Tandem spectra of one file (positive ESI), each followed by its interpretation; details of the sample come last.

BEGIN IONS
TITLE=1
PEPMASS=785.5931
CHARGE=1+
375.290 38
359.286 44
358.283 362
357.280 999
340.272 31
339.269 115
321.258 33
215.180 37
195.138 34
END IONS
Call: Ion formula C48H81O8+; adduct and structure open. Estimated probability 1.00. tR 6.2 min.
Annotated peaks: m/z 357.280 C24H37O2+; m/z 339.269 C24H35O+

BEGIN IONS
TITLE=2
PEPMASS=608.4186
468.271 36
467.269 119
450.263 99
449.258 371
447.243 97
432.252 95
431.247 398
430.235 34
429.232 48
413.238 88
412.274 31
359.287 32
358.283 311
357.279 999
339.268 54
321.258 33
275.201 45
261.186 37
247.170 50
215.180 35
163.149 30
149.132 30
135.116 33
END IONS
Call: Not annotated. tR 6.2 min.

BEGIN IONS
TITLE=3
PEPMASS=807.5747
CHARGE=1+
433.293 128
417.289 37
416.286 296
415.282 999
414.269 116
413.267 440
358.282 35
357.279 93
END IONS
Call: Ion formula C48H80NaO8+; adduct and structure open. Estimated probability 1.00. tR 6.2 min.
Annotated peaks: m/z 415.282 C24H40NaO4+; m/z 357.279 C24H37O2+

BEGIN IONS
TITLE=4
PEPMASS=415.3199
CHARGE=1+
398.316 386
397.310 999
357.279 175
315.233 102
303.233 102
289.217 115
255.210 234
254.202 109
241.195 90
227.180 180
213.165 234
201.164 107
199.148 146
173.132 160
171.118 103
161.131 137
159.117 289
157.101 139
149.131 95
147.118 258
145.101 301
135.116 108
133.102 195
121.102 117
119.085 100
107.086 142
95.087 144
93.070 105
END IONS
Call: Ion formula C27H43O3+; adduct and structure open. Estimated probability 1.00. tR 6.3 min.
Annotated peaks: m/z 397.310 C27H41O2+ (loss of H2O); m/z 357.279 C24H37O2+ (loss of C3H6O); m/z 315.233 C21H31O2+ (loss of C6H12O); m/z 289.217 C19H29O2+ (loss of C8H14O); m/z 255.210 C19H27+ (loss of C8H16O3); m/z 241.195 C18H25+ (loss of C9H18O3); m/z 227.180 C17H23+ (loss of C10H20O3); m/z 213.165 C16H21+; m/z 201.164 C15H21+; m/z 199.148 C15H19+; m/z 173.132 C13H17+; m/z 171.118 C13H15+; m/z 159.117 C12H15+; m/z 157.101 C12H13+; m/z 147.118 C11H15+; m/z 145.101 C11H13+; m/z 135.116 C10H15+; m/z 133.102 C10H13+; m/z 121.102 C9H13+; m/z 119.085 C9H11+; m/z 107.086 C8H11+; m/z 95.087 C7H11+; m/z 93.070 C7H9+

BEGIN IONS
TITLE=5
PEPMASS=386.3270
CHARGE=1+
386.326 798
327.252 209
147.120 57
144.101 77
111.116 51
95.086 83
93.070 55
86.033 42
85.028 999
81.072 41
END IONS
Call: acylcarnitine; CAR 15:0; C22H43NO4; [M+H]+. tR 6.3 min.
Annotated peaks: m/z 386.326 precursor; m/z 327.252 C19H35O4+ (loss of C3H9N); m/z 144.101 C7H14NO2+; m/z 95.086 C7H11+; m/z 93.070 C7H9+; m/z 85.028 C4H5O2+

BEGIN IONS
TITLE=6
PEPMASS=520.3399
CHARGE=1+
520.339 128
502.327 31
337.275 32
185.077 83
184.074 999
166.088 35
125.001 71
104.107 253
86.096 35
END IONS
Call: lysophosphatidylcholine; LPC 18:2; C26H50NO7P; [M+H]+. tR 6.5 min.
Annotated peaks: m/z 520.339 precursor; m/z 184.074 C5H15NO4P+; m/z 125.001 C2H6O4P+; m/z 104.107 C5H14NO+

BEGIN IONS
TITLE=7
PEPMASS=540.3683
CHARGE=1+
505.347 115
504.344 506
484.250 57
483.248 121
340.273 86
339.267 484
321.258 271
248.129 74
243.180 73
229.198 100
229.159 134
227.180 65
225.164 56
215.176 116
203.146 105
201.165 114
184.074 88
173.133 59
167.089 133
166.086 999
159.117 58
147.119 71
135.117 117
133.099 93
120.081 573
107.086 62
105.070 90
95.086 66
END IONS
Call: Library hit: Phe-DCA; C33H49NO5; [M+H]+; C1CC2(C)C(CCC3C2CC(O)C2(C)C(C(C)CCC(=O)NC(Cc4ccccc4)C(=O)O)CCC32)CC1O. The isomer Phe-HDCA (CC(CCC(=O)NC(Cc1ccccc1)C(=O)O)C1CCC2C3CC(O)C4CC(O)CCC4(C)C3CCC12C) fits about as well. tR 6.5 min.
Annotated peaks: m/z 339.267 C24H35O+; m/z 321.258 C24H33+; m/z 248.129 C14H18NO3+; m/z 229.159 C16H21O+; m/z 227.180 C17H23+; m/z 225.164 C17H21+; m/z 173.133 C13H17+; m/z 166.086 C9H12NO2+; m/z 159.117 C12H15+; m/z 135.117 C10H15+; m/z 120.081 C8H10N+; m/z 107.086 C8H11+; m/z 105.070 C8H9+; m/z 95.086 C7H11+

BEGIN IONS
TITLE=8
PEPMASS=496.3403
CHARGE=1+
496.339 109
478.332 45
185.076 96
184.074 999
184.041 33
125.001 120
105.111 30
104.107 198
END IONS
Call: LPC 16:0, C24H50NO7P, [M+H]+; lysophosphatidylcholine by its class-specific fragments. The spectrum gives chain length, not branching or attachment site. tR 6.7 min.
Annotated peaks: m/z 496.339 precursor; m/z 478.332 C24H49NO6P+ (loss of H2O); m/z 184.074 C5H15NO4P+; m/z 125.001 C2H6O4P+; m/z 104.107 C5H14NO+

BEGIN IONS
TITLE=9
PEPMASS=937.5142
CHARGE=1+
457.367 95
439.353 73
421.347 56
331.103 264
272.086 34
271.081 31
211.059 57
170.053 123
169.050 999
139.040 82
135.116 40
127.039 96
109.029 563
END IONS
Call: Ion formula C49H77O17+; adduct and structure open. Class: Prenol lipids. Estimated probability 0.94. tR 6.8 min.
Annotated peaks: m/z 457.367 C30H49O3+; m/z 421.347 C30H45O+; m/z 331.103 C14H19O9+; m/z 169.050 C8H9O4+; m/z 127.039 C6H7O3+; m/z 109.029 C6H5O2+

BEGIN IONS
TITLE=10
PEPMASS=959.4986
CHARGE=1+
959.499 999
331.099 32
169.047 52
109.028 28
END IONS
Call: Ion C49H76NaO17+, likely [M+Na]+ of C49H76O17; structure open. This ion alone may not settle the call. Estimated probability 0.91. tR 6.8 min.
Annotated peaks: m/z 959.499 precursor; m/z 331.099 C12H20NaO9+; m/z 169.047 C6H10NaO4+; m/z 109.028 C6H5O2+

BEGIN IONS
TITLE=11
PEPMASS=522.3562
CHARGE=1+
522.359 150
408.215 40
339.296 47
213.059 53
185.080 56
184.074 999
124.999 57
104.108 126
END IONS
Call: Fragments are those of a lysophosphatidylcholine. Mass fits LPC 18:1, C26H52NO7P, as [M+H]+. Double-bond position and branching are not determined. tR 6.8 min.
Annotated peaks: m/z 522.359 precursor; m/z 408.215 C18H35NO7P+ (loss of C8H18); m/z 185.080 C9H13O4+; m/z 184.074 C5H15NO4P+; m/z 104.108 C5H14NO+

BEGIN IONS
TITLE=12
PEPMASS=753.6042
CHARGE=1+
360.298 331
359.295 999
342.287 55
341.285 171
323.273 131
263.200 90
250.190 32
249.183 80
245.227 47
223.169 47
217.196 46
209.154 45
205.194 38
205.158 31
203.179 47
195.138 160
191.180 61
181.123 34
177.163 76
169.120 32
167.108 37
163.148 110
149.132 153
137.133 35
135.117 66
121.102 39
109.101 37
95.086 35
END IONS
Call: Ion formula C48H81O6+; adduct and structure open. Class: Steroids and steroid derivatives. Estimated probability 1.00. tR 7.1 min.
Annotated peaks: m/z 359.295 C24H39O2+; m/z 341.285 C24H37O+; m/z 323.273 C24H35+; m/z 263.200 C17H27O2+; m/z 245.227 C18H29+; m/z 223.169 C14H23O2+; m/z 217.196 C16H25+; m/z 209.154 C13H21O2+; m/z 203.179 C15H23+; m/z 195.138 C12H19O2+; m/z 191.180 C14H23+; m/z 177.163 C13H21+; m/z 163.148 C12H19+; m/z 149.132 C11H17+; m/z 135.117 C10H15+

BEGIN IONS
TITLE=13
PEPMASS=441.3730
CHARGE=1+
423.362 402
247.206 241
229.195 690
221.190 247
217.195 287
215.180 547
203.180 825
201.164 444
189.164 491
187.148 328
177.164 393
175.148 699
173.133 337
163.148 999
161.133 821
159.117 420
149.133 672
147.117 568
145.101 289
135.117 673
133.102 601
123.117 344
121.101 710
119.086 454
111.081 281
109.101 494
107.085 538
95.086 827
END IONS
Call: [M+H]+, C30H48O2, C12CC=C3C4CC(C)(C)C=CC4(C)CCC3(C)C1(C)CCC1C(C)(CO)C(O)CCC12C, Soyaspongenol C [level 2]. tR 7.5 min.
Annotated peaks: m/z 423.362 C30H47O+ (loss of H2O); m/z 247.206 C17H27O+ (loss of C13H22O); m/z 229.195 C17H25+; m/z 221.190 C15H25O+; m/z 217.195 C16H25+; m/z 215.180 C16H23+; m/z 203.180 C15H23+; m/z 201.164 C15H21+; m/z 189.164 C14H21+; m/z 187.148 C14H19+; m/z 177.164 C13H21+; m/z 175.148 C13H19+; m/z 173.133 C13H17+; m/z 163.148 C12H19+; m/z 161.133 C12H17+; m/z 159.117 C12H15+; m/z 149.133 C11H17+; m/z 147.117 C11H15+; m/z 145.101 C11H13+; m/z 135.117 C10H15+; m/z 133.102 C10H13+; m/z 123.117 C9H15+; m/z 121.101 C9H13+; m/z 119.086 C9H11+; m/z 111.081 C7H11O+; m/z 109.101 C8H13+; m/z 107.085 C8H11+; m/z 95.086 C7H11+

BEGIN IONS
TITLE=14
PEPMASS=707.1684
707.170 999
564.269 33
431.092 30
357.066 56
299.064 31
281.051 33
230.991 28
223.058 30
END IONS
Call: Unknown. tR 9.6 min.

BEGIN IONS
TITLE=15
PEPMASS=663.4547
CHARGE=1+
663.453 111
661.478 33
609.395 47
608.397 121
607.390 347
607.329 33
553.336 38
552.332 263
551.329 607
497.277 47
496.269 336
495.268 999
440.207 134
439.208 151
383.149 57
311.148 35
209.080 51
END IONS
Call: [M+H]+ of Tris(2,4-di-tert-butylphenyl)phosphate (C42H63O4P); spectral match. CC(C)(C)c1ccc(OP(=O)(Oc2ccc(C(C)(C)C)cc2C(C)(C)C)Oc2ccc(C(C)(C)C)cc2C(C)(C)C)c(C(C)(C)C)c1. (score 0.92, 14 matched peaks). tR 11.4 min.
Annotated peaks: m/z 663.453 precursor; m/z 608.397 C38H57O4P+•; m/z 607.390 C38H56O4P+ (loss of C4H8); m/z 551.329 C34H48O4P+ (loss of C8H16); m/z 495.268 C30H40O4P+ (loss of C12H24)

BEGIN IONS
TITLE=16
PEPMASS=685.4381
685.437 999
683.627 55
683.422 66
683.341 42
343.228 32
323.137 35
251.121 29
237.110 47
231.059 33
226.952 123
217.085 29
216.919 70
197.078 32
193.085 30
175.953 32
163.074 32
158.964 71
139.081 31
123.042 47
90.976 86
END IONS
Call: No annotation. tR 11.9 min.

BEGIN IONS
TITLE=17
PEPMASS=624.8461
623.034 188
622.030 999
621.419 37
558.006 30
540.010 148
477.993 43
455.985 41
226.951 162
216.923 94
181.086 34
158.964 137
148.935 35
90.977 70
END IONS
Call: Unknown. tR 12.0 min.

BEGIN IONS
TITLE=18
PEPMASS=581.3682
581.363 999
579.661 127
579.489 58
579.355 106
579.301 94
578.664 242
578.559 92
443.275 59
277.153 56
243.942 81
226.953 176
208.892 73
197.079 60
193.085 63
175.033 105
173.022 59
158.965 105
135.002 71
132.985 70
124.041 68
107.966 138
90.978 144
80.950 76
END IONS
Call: No annotation. tR 12.0 min.

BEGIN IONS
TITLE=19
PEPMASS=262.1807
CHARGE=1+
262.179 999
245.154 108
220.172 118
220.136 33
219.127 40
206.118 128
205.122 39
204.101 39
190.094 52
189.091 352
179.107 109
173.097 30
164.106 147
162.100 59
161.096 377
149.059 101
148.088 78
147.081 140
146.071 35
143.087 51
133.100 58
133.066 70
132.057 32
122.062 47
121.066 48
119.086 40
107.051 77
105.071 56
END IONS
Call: Ion formula C16H24NO2+; adduct and structure open. Estimated probability 0.98. tR 12.2 min.
Annotated peaks: m/z 262.179 precursor; m/z 245.154 C16H21O2+ (loss of NH3); m/z 206.118 C12H16NO2+ (loss of C4H8); m/z 205.122 C13H17O2+ (loss of C3H7N); m/z 189.091 C12H13O2+ (loss of C4H11N); m/z 179.107 C11H15O2+ (loss of C5H9N); m/z 164.106 C10H14NO+ (loss of C6H10O); m/z 161.096 C11H13O+ (loss of C5H11NO); m/z 148.088 C10H12O+•; m/z 147.081 C10H11O+ (loss of C6H13NO); m/z 133.066 C9H9O+ (loss of C7H15NO); m/z 121.066 C8H9O+ (loss of C8H15NO); m/z 119.086 C9H11+ (loss of C7H13NO2)

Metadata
Organism: Acinonyx jubatus
Instrument: maXis
Sample: method: C18 positive ESI maXis; health: unhealthy; material: feces; treatment: original diet (Special Beef)
Data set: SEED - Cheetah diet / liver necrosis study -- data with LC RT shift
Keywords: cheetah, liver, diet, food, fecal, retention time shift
